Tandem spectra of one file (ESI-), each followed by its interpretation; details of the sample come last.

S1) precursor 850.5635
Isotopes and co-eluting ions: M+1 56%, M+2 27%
* 301.218:100.0 "C20H29O2-"
* 281.250:62.0 "C18H33O2-"
* 790.542:52.3 "C45H77NO8P- (loss of C2H4O2)"
* 303.234:19.5 "C20H31O2-"
* 257.228:18.2 "C19H29-"
* 506.324:10.5
* 279.233:9.7 "C18H31O2-"
* 168.042:5.1
* 224.071:4.2 "C7H15NO5P-"
What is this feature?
PC 18:1_20:5, C46H80NO8P, [M+HCOO]-; phosphatidylcholine by its class-specific fragments. RT = 8.7 min Energy setting: 25.

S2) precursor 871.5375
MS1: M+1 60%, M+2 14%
* 871.538:100.0 "C46H80O13P- precursor"
* 241.013:35.8 "C6H10O8P-"
* 303.234:33.6 "C20H31O2-"
* 269.250:27.2 "C17H33O2-"
* 405.243:13.5 "C20H38O6P-"
* 567.296:12.7 "C26H48O11P-"
* 152.996:9.9 "C3H6O5P-"
* 223.003:7.6 "C6H8O7P-"
* 78.958:6.5
* 291.235:5.0 "C19H31O2-"
* 281.249:4.4 "C18H33O2-"
* 259.244:4.4 "C19H31-"
* 297.039:4.1 "C9H14O9P-"
* 585.307:3.6 "C26H50O12P-"
* 601.285:3.0
* 303.197:2.7 "C19H27O3-"
* 240.986:2.7
* 259.024:2.3 "C6H12O9P-"
* 241.040:1.9
* 417.240:1.8
* 315.049:1.7
* 189.030:1.7
Annotation?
Head-group and chain ions give phosphatidylinositol: PI 17:0_20:4, C46H81O13P, [M-H]-. Double-bond positions are not determined. RT = 8.7 min Energy setting: 25.

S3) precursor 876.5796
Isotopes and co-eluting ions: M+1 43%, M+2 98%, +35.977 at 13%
* 253.218:100.0 "C16H29O2-"
* 355.267:38.8
* 816.561:34.7
* 158.979:24.8
* 329.252:24.1
* 279.235:19.6
* 301.903:11.0
* 130.983:9.1
* 311.278:6.4
* 158.121:5.6
* 253.136:5.1
* 243.883:5.0
* 93.874:4.9
Best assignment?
PC 16:1_24:6, C48H82NO8P, [M+HCOO]-; phosphatidylcholine by its class-specific fragments. RT = 8.8 min Energy setting: 25.

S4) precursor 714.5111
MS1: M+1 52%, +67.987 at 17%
* 253.218:100.0 "C16H29O2-"
* 251.202:45.4 "C16H27O2-"
* 255.234:22.6 "C16H31O2-"
* 714.511:19.6 "C39H73NO8P- precursor"
* 227.202:10.7 "C14H27O2-"
* 279.234:10.6 "C18H31O2-"
* 281.250:5.0 "C18H33O2-"
* 225.187:4.5 "C14H25O2-"
* 168.043:4.1 "C4H11NO4P-"
What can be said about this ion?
Ion formula C39H73NO8P-; adduct and structure open. Likely class: Glycerophospholipids. Estimated probability 1.00. RT = 8.7 min Energy setting: 25.

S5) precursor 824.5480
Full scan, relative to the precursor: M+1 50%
* 301.219:100.0 "C20H29O2-"
* 255.234:50.2 "C16H31O2-"
* 764.528:41.1 "C43H75NO8P- (loss of C2H4O2)"
* 257.228:14.2 "C19H29-"
* 303.234:11.5 "C20H31O2-"
* 480.313:8.6
* 253.219:5.8 "C16H29O2-"
* 168.043:4.5 "C4H11NO4P-"
What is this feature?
Lipid: PC 16:0_20:5 (C44H78NO8P, [M+HCOO]-). RT = 8.8 min Energy setting: 25.

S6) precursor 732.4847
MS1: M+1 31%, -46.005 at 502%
* 255.234:100.0 "C16H31O2-"
* 253.218:76.3 "C16H29O2-"
* 391.226:59.9 "C19H36O6P-"
* 645.450:59.1
* 152.995:50.3 "C3H6O5P-"
* 227.202:36.7 "C14H27O2-"
* 409.239:30.4 "C22H36NO4P-•"
* 672.501:28.4
* 78.958:22.8
* 281.251:18.5
* 389.212:14.2 "C19H34O6P-"
* 732.493:13.5 "C38H71NO10P- precursor"
* 645.335:7.0
* 223.171:5.9 "C14H23O2-"
* 436.289:5.4
* 168.043:5.1 "C4H11NO4P-"
Best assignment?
[M-H]- of PS 16:0_16:1, C38H72NO10P (rule-based lipid annotation). Double-bond positions are not determined. RT = 8.7 min Energy setting: 25.

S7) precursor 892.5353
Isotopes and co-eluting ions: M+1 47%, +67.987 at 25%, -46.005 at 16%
* 112.985:100.0 "C2H2NaO4-"
* 174.956:20.8
* 146.961:7.1
What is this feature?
Ion formula C46H80NNaO12P-; adduct and structure open. This ion alone may not settle the call. Estimated probability 0.98. RT = 8.7 min Energy setting: 25.

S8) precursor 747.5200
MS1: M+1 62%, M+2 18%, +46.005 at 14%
* 281.250:100.0 "C18H33O2-"
* 255.234:96.7 "C16H31O2-"
* 747.521:33.2 "C40H76O10P- precursor"
* 687.548:25.3
* 168.043:5.5
What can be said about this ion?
[M-H]- of PG 16:0_18:1, C40H77O10P (rule-based lipid annotation). RT = 8.8 min Energy setting: 25.

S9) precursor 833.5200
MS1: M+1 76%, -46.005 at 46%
* 833.522:100.0 "C43H78O13P- precursor"
* 279.234:40.3 "C18H31O2-"
* 241.013:31.7 "C6H10O8P-"
* 255.233:31.5 "C16H31O2-"
* 391.227:17.9 "C19H36O6P-"
* 152.996:13.1 "C3H6O5P-"
* 553.279:10.4 "C25H46O11P-"
* 223.002:7.3 "C6H8O7P-"
* 78.958:5.9
* 112.985:5.8
* 297.038:5.5 "C9H14O9P-"
* 281.250:4.8 "C18H33O2-"
* 327.233:3.7 "C22H31O2-"
* 259.023:3.2 "C6H12O9P-"
* 415.226:3.0 "C21H36O6P-"
* 571.289:2.5 "C25H48O12P-"
* 403.771:2.2
* 564.729:2.2
Identity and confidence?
Level 3: PI 16:0_18:2 | C43H79O13P | [M-H]-. RT = 8.7 min Energy setting: 25.

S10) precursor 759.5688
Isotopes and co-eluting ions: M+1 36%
* 699.547:100.0 "C39H76N2O6P- (loss of C2H4O2)"
* 168.043:24.2 "C4H11NO4P-"
* 672.472:23.1
* 78.958:17.0
* 152.995:16.7
* 255.233:14.6
* 281.250:13.7 "C18H33O2-"
* 282.254:10.1
* 253.219:9.9 "C16H29O2-"
* 391.228:8.4 "C26H31O3-"
* 279.235:6.6
* 392.233:6.0
* 417.243:6.0 "C21H38O6P-"
* 280.236:5.5
* 256.238:5.4
* 418.245:5.4
* 254.223:4.4
* 301.952:4.2
Best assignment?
Fragments are those of a sphingomyelin. Mass fits SM 35:2;O2, C40H79N2O6P, as [M+HCOO]-. RT = 8.8 min Energy setting: 25.

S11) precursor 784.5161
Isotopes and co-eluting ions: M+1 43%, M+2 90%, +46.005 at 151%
* 281.250:100.0 "C18H33O2-"
* 152.995:71.2 "C3H6O5P-"
* 697.485:66.5 "C39H70O8P- (loss of C3H5NO2)"
* 417.242:55.5 "C21H38O6P-"
* 279.234:48.5 "C18H31O2-"
* 78.958:30.6
* 415.228:21.6 "C21H36O6P-"
* 435.248:18.4
* 255.233:16.0 "C16H31O2-"
* 784.517:14.4 "C42H75NO10P- precursor"
* 391.226:8.7 "C19H36O6P-"
* 96.969:5.3
* 253.218:5.0 "C16H29O2-"
* 433.233:4.8
* 237.207:4.6
* 355.827:4.3
What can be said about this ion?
Level 3: PS 18:1_18:2 | C42H76NO10P | [M-H]-. RT = 8.8 min Energy setting: 25.

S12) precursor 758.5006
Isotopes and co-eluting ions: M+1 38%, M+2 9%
* 671.469:100.0 "C37H68O8P- (loss of C3H5NO2)"
* 255.234:92.9 "C16H31O2-"
* 281.250:92.8 "C18H33O2-"
* 152.995:91.3 "C3H6O5P-"
* 391.227:60.7 "C19H36O6P-"
* 417.243:54.9 "C21H38O6P-"
* 253.218:38.6 "C16H29O2-"
* 279.234:38.3 "C18H31O2-"
* 78.958:36.9
* 758.494:25.8 "C40H73NO10P- precursor"
* 435.253:22.8 "C21H40O7P-"
* 409.238:18.2 "C19H38O7P-"
* 389.212:13.9 "C26H29O3-"
* 415.229:11.9 "C28H31O3-"
* 255.262:6.1
* 96.969:4.9 "H2O4P-"
* 255.203:4.5
Best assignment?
phosphatidylserine; PS 34:2; C40H74NO10P; [M-H]-. RT = 8.7 min Energy setting: 25.

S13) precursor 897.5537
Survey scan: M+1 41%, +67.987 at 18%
* 897.556:100.0 "C48H82O13P- precursor"
* 241.012:43.2 "C6H10O8P-"
* 281.250:21.4 "C18H33O2-"
* 317.250:20.1 "C21H33O2-"
* 303.235:16.7 "C20H31O2-"
* 295.268:15.0
* 152.995:13.0 "C3H6O5P-"
* 593.319:10.7
* 297.040:10.4 "C9H14O9P-"
* 223.002:9.9 "C6H8O7P-"
Annotation?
PI 18:1_21:4, C48H83O13P, [M-H]-; phosphatidylinositol by its class-specific fragments. RT = 8.7 min Energy setting: 25.

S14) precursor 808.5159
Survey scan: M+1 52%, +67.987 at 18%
* 152.996:100.0 "C3H6O5P-"
* 281.250:85.5 "C18H33O2-"
* 721.481:80.5
* 283.266:74.1
* 417.242:50.8 "C21H38O6P-"
* 419.257:39.9 "C21H40O6P-"
* 78.958:31.8
* 255.235:28.3
* 391.226:26.5 "C19H36O6P-"
* 329.250:23.7 "C22H33O2-"
* 303.236:21.3
* 253.219:21.2 "C16H29O2-"
* 748.535:20.5
* 437.269:18.4 "C21H42O7P-"
* 435.255:17.2 "C28H35O4-"
* 395.309:13.9
* 808.506:13.8
* 244.115:12.9 "C18H14N-"
* 244.056:12.6
* 276.151:12.3
* 406.184:11.9 "C28H24NO2-"
* 164.967:11.1
Which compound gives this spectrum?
Fragments are those of a phosphatidylserine. Mass fits PS 16:0_22:5, C44H76NO10P, as [M-H]-. Double-bond positions are not determined. RT = 8.8 min Energy setting: 25.

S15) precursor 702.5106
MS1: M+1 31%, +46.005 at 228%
* 253.218:100.0 "C16H29O2-"
* 241.218:86.3 "C15H29O2-"
* 227.202:81.9 "C14H27O2-"
* 267.234:79.8 "C17H31O2-"
* 702.511:33.9 "C38H73NO8P- precursor"
* 168.043:7.0 "C4H11NO4P-"
* 224.069:5.4
* 213.185:4.8
What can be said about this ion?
Ion C38H73NO8P-, likely [M-H]- of C38H74NO8P; structure open. Estimated probability 0.98. RT = 8.7 min Energy setting: 25.
Candidates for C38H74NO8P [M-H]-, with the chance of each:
- CCCCCCC=CCCCCCCCC(=O)OC(COC(=O)CCCCCCCCCCCCCC)COP(=O)(O)OCCN(C)C 19%
- CCCCCCC=CCCCCCCCC(=O)OCC(COP(=O)(O)OCCN(C)C)OC(=O)CCCCCCCCCCCCCC 11%
- something else 70%

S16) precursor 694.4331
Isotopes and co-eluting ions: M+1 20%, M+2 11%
* 171.102:100.0 "C9H15O3-"
* 255.234:46.5 "C16H31O2-"
* 634.411:44.0 "C32H61NO9P- (loss of C2H4O2)"
* 480.313:6.4
What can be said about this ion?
[M+HCOO]- of PC 25:1;O, C33H64NO9P. Estimated probability 0.99. RT = 8.7 min Energy setting: 25.

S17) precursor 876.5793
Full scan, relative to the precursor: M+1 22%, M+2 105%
* 279.234:100.0 "C18H31O2-"
* 329.250:91.7 "C22H33O2-"
* 816.555:58.3
* 96.959:33.1
* 96.969:19.9 "H2O4P-"
* 303.236:18.5
* 475.075:15.5
* 601.001:14.8
* 253.218:14.7 "C16H29O2-"
* 112.985:13.3
* 449.388:13.2 "C28H51NO3-•"
* 285.048:13.1
* 167.156:12.7
* 270.866:12.6
Which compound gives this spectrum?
PC 18:2_22:5, C48H82NO8P, [M+HCOO]-; phosphatidylcholine by its class-specific fragments. RT = 8.7 min Energy setting: 25.

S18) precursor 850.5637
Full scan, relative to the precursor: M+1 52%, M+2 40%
* 301.218:100.0 "C20H29O2-"
* 281.250:61.0 "C18H33O2-"
* 790.542:49.3 "C45H77NO8P- (loss of C2H4O2)"
* 303.234:17.0 "C20H31O2-"
* 257.228:15.0 "C19H29-"
* 506.329:10.8
* 279.233:6.9 "C18H31O2-"
* 168.043:6.5 "C4H11NO4P-"
* 253.219:5.3 "C16H29O2-"
* 329.252:4.7
* 224.069:4.0 "C7H15NO5P-"
Best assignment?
phosphatidylcholine; PC 18:1_20:5; C46H80NO8P; [M+HCOO]-. RT = 8.8 min Energy setting: 25.

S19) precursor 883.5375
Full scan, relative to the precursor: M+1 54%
* 883.538:100.0 "C47H80O13P- precursor"
* 241.012:39.5 "C6H10O8P-"
* 283.265:28.3 "C18H35O2-"
* 301.218:20.7 "C20H29O2-"
* 419.258:14.1 "C21H40O6P-"
* 152.996:12.0 "C3H6O5P-"
* 581.311:10.2 "C27H50O11P-"
* 223.002:9.2 "C6H8O7P-"
* 329.251:8.8
* 255.233:8.3 "C16H31O2-"
* 281.250:7.9 "C18H33O2-"
* 78.958:7.3
* 303.235:5.7 "C20H31O2-"
* 297.039:5.6 "C9H14O9P-"
* 391.228:3.6 "C19H36O6P-"
* 257.228:3.6 "C19H29-"
* 259.022:3.0 "C6H12O9P-"
* 553.283:2.7
* 579.298:2.1
* 285.261:2.1
* 315.049:1.9 "C9H16O10P-"
* 417.243:1.7 "C21H38O6P-"
Annotation?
Fragments are those of a phosphatidylinositol. Mass fits PI 38:5, C47H81O13P, as [M-H]-. RT = 8.7 min Energy setting: 25.

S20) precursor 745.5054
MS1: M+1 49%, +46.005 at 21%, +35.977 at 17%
* 281.250:100.0 "C18H33O2-"
* 745.507:73.9 "C40H74O10P- precursor"
* 279.234:65.0 "C18H31O2-"
* 685.532:60.1
* 253.218:49.7 "C16H29O2-"
* 255.234:33.5 "C16H31O2-"
* 168.043:15.6 "C8H8O4-•"
* 152.996:15.1 "C3H6O5P-"
* 281.283:7.4
* 277.943:6.5
* 703.521:5.2
* 324.999:4.9
* 562.353:4.8
* 78.959:4.2 "O3P-"
What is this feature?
phosphatidylglycerol (or its isomer BMP); PG 34:2; C40H75O10P; [M-H]-. RT = 8.7 min Energy setting: 25.

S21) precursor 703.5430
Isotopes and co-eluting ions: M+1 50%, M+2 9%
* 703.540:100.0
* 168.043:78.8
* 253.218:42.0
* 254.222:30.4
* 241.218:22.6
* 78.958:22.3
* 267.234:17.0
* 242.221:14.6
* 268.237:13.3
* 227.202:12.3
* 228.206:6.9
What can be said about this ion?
Not annotated. RT = 8.8 min Energy setting: 25.

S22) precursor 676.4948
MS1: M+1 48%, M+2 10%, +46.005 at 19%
* 227.202:100.0 "C14H27O2-"
* 241.218:97.0 "C15H29O2-"
* 676.496:19.9 "C36H71NO8P- precursor"
* 213.186:5.6 "C13H25O2-"
* 255.234:5.1 "C16H31O2-"
* 168.042:4.1
What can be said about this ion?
Ion formula C36H71NO8P-; adduct and structure open. Likely class: Glycerophospholipids. Estimated probability 1.00. RT = 8.7 min Energy setting: 25.

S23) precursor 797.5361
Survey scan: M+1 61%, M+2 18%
* 305.250:100.0 "C20H33O2-"
* 281.250:94.0 "C18H33O2-"
* 797.539:54.0 "C44H78O10P- precursor"
* 279.235:24.0
* 307.265:16.5 "C20H35O2-"
* 152.996:15.8 "C3H6O5P-"
* 301.901:14.7
* 301.217:12.8
* 616.149:11.9
* 467.203:10.9
* 150.868:10.5
* 343.681:9.8
* 255.737:9.4
* 178.825:8.4
Annotation?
PG 18:1_20:3, C44H79O10P, [M-H]-; phosphatidylglycerol (or its isomer BMP) by its class-specific fragments. Chain lengths come from the fragments; sn-positions and double-bond positions are open. RT = 8.7 min Energy setting: 25.

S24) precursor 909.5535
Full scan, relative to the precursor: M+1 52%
* 909.554:100.0 "C49H82O13P- precursor"
* 241.012:43.7 "C6H10O8P-"
* 307.266:21.6 "C20H35O2-"
* 281.248:18.1
* 329.249:16.1 "C22H33O2-"
* 303.235:15.0 "C20H31O2-"
* 152.996:12.0 "C3H6O5P-"
* 223.002:12.0 "C6H8O7P-"
* 605.313:10.5 "C29H50O11P-"
* 78.958:8.3
* 579.299:8.0
* 443.256:7.2
* 417.245:6.8 "C28H33O3-"
* 297.040:6.0 "C16H9O6-"
* 255.232:5.9
* 391.225:4.5
* 285.260:3.7 "C21H33-"
* 753.645:3.6
What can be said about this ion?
Level 3: PI 40:6 | C49H83O13P | [M-H]-. RT = 8.7 min Energy setting: 25.

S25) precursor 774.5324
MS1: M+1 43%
* 253.218:100.0 "C16H29O2-"
* 251.203:66.1 "C16H27O2-"
* 714.510:48.0 "C39H73NO8P- (loss of C2H4O2)"
* 281.250:36.4 "C18H33O2-"
* 255.234:27.7 "C16H31O2-"
* 282.253:24.0
* 279.234:14.6 "C18H31O2-"
* 227.202:13.3 "C14H27O2-"
* 774.535:9.3 "C41H77NO10P- precursor"
* 327.235:4.4
What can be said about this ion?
[M+HCOO]- of PC 16:1_16:1, C40H76NO8P (rule-based lipid annotation). RT = 8.8 min Energy setting: 25.

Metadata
Source: Homo sapiens
Instrument: ABI Sciex 6600 TripleTOF
Study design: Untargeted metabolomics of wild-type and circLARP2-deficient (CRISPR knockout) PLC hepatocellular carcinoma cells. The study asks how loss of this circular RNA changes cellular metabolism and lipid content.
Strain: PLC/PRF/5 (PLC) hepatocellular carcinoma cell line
Material: Cultured cells
Genotype: circLARP2 knockout
This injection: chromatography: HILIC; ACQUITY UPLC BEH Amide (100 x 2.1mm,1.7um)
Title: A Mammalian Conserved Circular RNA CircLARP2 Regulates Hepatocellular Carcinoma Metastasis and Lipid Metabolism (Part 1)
